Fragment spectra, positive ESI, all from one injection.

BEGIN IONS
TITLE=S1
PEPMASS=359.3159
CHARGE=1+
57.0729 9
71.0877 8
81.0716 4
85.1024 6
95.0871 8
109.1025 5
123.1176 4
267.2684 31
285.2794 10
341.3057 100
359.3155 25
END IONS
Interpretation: Level 3: C21H42O4 | [M+H]+ | MG 18:0 or isomer. The spectrum gives chain length, not branching or attachment site. Compound class: monoacylglycerol. Retention 3.7 min.
Fragment ions: 85.1024 C6H13+; 109.1025 C8H13+; 123.1176 C9H15+; 267.2684 C18H35O+ (loss of C3H8O3); 285.2794 C18H37O2+ (loss of C3H6O2); 341.3057 C21H41O3+ (loss of H2O); 359.3155 precursor

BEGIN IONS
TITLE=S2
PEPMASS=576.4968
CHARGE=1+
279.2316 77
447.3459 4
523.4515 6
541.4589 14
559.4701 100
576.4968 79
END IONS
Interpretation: Likely formula C36H62O4 ([M+NH4]+, ion C36H66NO4+). Likely class: Fatty Acyls. Estimated probability 0.98. Retention 4.1 min.
Fragment ions: 279.2316 C18H31O2+; 447.3459 C28H47O4+; 523.4515 C36H59O2+ (loss of 2 H2O + NH3); 559.4701 C36H63O4+ (loss of NH3); 576.4968 precursor

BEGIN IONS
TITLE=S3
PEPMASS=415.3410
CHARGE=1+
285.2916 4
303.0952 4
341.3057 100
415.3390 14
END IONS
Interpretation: The ion is C24H47O5+. Another ion of the same compound would help confirm this. Estimated probability 0.96. Retention 4.4 min.
Fragment ions: 341.3057 C21H41O3+ (loss of C3H6O2); 415.3390 precursor

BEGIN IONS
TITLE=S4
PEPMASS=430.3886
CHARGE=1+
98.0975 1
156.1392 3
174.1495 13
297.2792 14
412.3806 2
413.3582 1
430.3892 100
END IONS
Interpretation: Likely formula C25H51NO4 ([M+H]+, ion C25H52NO4+). Likely class: Fatty Acyls. Estimated probability 0.98. Retention 4.4 min.
Fragment ions: 98.0975 C6H12N+; 156.1392 C9H18NO+; 174.1495 C9H20NO2+; 297.2792 C19H37O2+; 412.3806 C25H50NO3+ (loss of H2O); 430.3892 precursor
Possible structures for C25H51NO4 [M+H]+ (probability): CCCCCCCCCCCCCCCC(=O)OC(C)CN(CC(C)O)CC(C)O (in silico), p=0.17; other, p=0.83

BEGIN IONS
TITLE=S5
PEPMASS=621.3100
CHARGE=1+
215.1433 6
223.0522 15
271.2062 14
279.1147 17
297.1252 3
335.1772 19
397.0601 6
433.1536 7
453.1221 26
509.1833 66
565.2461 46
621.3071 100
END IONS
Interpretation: Likely formula C33H50O7P2 ([M+H]+, ion C33H51O7P2+). Estimated probability 0.95. Retention 4.8 min.
Fragment ions: 215.1433 C15H19O+; 223.0522 C11H12O3P+; 271.2062 C19H27O+; 279.1147 C15H20O3P+; 297.1252 C15H22O4P+; 397.0601 C17H19O7P2+; 433.1536 C19H31O7P2+; 453.1221 C21H27O7P2+; 509.1833 C25H35O7P2+; 565.2461 C29H43O7P2+ (loss of C4H8); 621.3071 precursor
Possible structures for C33H50O7P2 [M+H]+ (probability): CC(C)(C)c1ccc(OP2OCC3(CO2)COP(=O)(Oc2ccc(C(C)(C)C)cc2C(C)(C)C)OC3)c(C(C)(C)C)c1, p=0.30; CC(C)(C)c1ccc(OP2(=O)OCC3(CO2)COP(=O)(c2ccc(C(C)(C)C)cc2C(C)(C)C)OC3)c(C(C)(C)C)c1 (in silico), p=0.04; other, p=0.66

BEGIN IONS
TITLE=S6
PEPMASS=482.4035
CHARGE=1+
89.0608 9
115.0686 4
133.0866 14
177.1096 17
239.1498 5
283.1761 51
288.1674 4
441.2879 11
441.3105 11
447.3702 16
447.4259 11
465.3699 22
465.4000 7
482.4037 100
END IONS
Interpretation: Likely formula C25H52O7 ([M+NH4]+, ion C25H56NO7+). Estimated probability 0.91. Retention 5.0 min.
Fragment ions: 239.1498 C10H23O6+; 283.1761 C12H27O7+; 447.3702 C25H51O6+ (loss of H2O + NH3); 482.4037 precursor
Possible structures for C25H52O7 [M+NH4]+ (probability): CCCCCCCCCCCCCOCCOCCOCCOCCOCCOCCO, p=0.17; CCCCCCCCCCCC(C)OCCOCCOCCOCCOCCOCCO (in silico), p=0.09; other, p=0.74

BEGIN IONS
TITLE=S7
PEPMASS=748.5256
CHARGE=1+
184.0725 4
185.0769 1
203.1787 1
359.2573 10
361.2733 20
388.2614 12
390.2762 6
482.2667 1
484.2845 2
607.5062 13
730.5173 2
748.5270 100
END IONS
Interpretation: The ion is C43H75NO7P+. Likely class: Glycerophospholipids. Estimated probability 1.00. Retention 6.5 min.
Fragment ions: 184.0725 C5H15NO4P+; 203.1787 C15H23+; 359.2573 C23H35O3+; 361.2733 C23H37O3+; 388.2614 C20H39NO4P+; 390.2762 C20H41NO4P+; 482.2667 C25H41NO6P+; 484.2845 C25H43NO6P+; 730.5173 C43H73NO6P+ (loss of H2O); 748.5270 precursor

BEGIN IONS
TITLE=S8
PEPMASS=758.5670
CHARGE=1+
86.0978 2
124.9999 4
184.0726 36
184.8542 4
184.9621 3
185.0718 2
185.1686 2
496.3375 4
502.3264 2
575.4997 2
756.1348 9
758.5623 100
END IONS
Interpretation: Lipid: PC 34:2 (C42H80NO8P, [M+H]+). Retention 6.5 min.
Fragment ions: 124.9999 C2H6O4P+; 184.0726 C5H15NO4P+; 758.5623 precursor

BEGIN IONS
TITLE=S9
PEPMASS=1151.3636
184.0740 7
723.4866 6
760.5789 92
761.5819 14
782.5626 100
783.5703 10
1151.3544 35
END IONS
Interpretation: No confident match or formula. Retention 6.9 min.

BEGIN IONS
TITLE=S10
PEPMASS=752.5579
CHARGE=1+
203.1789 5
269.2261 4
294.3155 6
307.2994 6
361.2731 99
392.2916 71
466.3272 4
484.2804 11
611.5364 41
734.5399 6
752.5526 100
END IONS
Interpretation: [M+H]+ of C43H78NO7P. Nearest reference: PE O-38:5; the fit is partial. Retention 7.4 min.
Fragment ions: 203.1789 C15H23+; 269.2261 C20H29+; 294.3155 C20H40N+; 307.2994 C21H39O+; 361.2731 C23H37O3+; 392.2916 C20H43NO4P+; 466.3272 C23H49NO6P+; 484.2804 C25H43NO6P+; 752.5526 precursor

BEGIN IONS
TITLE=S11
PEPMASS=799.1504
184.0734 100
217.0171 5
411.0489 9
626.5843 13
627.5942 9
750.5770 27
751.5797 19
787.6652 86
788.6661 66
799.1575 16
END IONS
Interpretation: No confident match or formula. Retention 7.9 min.

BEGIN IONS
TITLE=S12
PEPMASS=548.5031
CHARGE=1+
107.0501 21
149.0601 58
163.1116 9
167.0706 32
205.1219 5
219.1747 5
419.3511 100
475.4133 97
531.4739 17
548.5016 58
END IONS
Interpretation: The ion is C35H66NO3+. Likely class: Fatty Acyls. Estimated probability 1.00. Retention 8.2 min.
Fragment ions: 107.0501 C7H7O+; 149.0601 C9H9O2+; 163.1116 C11H15O+; 167.0706 C9H11O3+; 205.1219 C13H17O2+; 219.1747 C15H23O+; 419.3511 C27H47O3+; 475.4133 C31H55O3+ (loss of C4H11N); 548.5016 precursor

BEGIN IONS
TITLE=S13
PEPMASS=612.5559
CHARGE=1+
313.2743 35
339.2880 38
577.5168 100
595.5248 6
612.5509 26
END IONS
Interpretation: [M+NH4]+ of DG 16:0_18:1, C37H70O5 (rule-based lipid annotation). Retention 8.2 min.
Fragment ions: 313.2743 C19H37O3+; 339.2880 C21H39O3+; 577.5168 C37H69O4+ (loss of H2O + NH3); 612.5509 precursor

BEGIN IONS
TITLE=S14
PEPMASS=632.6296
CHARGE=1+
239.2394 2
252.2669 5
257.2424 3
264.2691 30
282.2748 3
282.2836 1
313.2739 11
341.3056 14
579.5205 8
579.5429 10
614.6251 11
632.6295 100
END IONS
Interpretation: Lipid: Cer 18:1;O2/24:0 (C42H83NO3, [M+H-H2O]+). Double-bond positions are not determined. Retention 8.4 min.
Fragment ions: 264.2691 C18H34N+; 614.6251 C42H80NO+ (loss of H2O); 632.6295 precursor

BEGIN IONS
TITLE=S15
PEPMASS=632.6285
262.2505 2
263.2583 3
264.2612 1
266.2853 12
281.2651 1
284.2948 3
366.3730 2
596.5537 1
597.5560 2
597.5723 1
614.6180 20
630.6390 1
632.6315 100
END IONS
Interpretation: Not annotated. Retention 8.7 min.

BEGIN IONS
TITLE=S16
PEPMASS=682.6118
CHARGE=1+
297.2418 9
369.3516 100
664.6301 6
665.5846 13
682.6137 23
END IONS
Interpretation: [M+NH4]+ of CE 18:2;O, C45H76O3. Estimated probability 0.98. Retention 9.7 min.
Fragment ions: 297.2418 C18H33O3+; 369.3516 C27H45+; 665.5846 C45H77O3+ (loss of NH3); 682.6137 precursor

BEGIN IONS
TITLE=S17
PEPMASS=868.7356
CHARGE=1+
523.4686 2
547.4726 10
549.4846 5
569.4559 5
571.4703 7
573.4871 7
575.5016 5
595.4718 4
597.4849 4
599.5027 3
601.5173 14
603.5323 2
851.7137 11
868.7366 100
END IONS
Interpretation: [M+NH4]+ of TG 52:6, C55H94O6 (rule-based lipid annotation). Retention 10.0 min.
Fragment ions: 547.4726 C35H63O4+; 569.4559 C37H61O4+; 571.4703 C37H63O4+; 573.4871 C37H65O4+; 575.5016 C37H67O4+; 595.4718 C39H63O4+; 599.5027 C39H67O4+; 601.5173 C39H69O4+; 603.5323 C39H71O4+; 851.7137 C55H95O6+ (loss of NH3); 868.7366 precursor

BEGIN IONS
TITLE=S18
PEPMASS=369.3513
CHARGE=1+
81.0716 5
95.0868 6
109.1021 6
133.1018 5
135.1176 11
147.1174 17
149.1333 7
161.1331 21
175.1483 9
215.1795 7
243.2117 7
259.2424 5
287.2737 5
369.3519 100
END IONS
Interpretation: The ion is C27H45+. Likely class: Steroids and steroid derivatives. Estimated probability 1.00. Retention 10.8 min.
Fragment ions: 95.0868 C7H11+; 109.1021 C8H13+; 133.1018 C10H13+; 135.1176 C10H15+; 147.1174 C11H15+; 149.1333 C11H17+; 161.1331 C12H17+; 175.1483 C13H19+; 215.1795 C16H23+; 243.2117 C18H27+; 259.2424 C19H31+; 287.2737 C21H35+ (loss of C6H10); 369.3519 precursor

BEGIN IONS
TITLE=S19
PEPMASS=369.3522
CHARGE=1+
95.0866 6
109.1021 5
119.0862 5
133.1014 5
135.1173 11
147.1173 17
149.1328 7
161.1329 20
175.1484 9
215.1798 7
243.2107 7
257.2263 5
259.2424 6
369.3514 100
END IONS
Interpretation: The ion is C27H45+. Likely class: Steroids and steroid derivatives. Estimated probability 1.00. Retention 11.1 min.
Fragment ions: 95.0866 C7H11+; 109.1021 C8H13+; 119.0862 C9H11+; 133.1014 C10H13+; 135.1173 C10H15+; 147.1173 C11H15+; 149.1328 C11H17+; 161.1329 C12H17+; 175.1484 C13H19+; 215.1798 C16H23+; 243.2107 C18H27+; 257.2263 C19H29+; 259.2424 C19H31+; 369.3514 precursor

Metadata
Source: Homo sapiens
Study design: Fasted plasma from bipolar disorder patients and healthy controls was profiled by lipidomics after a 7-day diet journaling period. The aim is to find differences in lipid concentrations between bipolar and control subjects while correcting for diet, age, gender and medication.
Method: positive mode QTOF
Material: fasted plasma
Clinical group: healthy control
Title: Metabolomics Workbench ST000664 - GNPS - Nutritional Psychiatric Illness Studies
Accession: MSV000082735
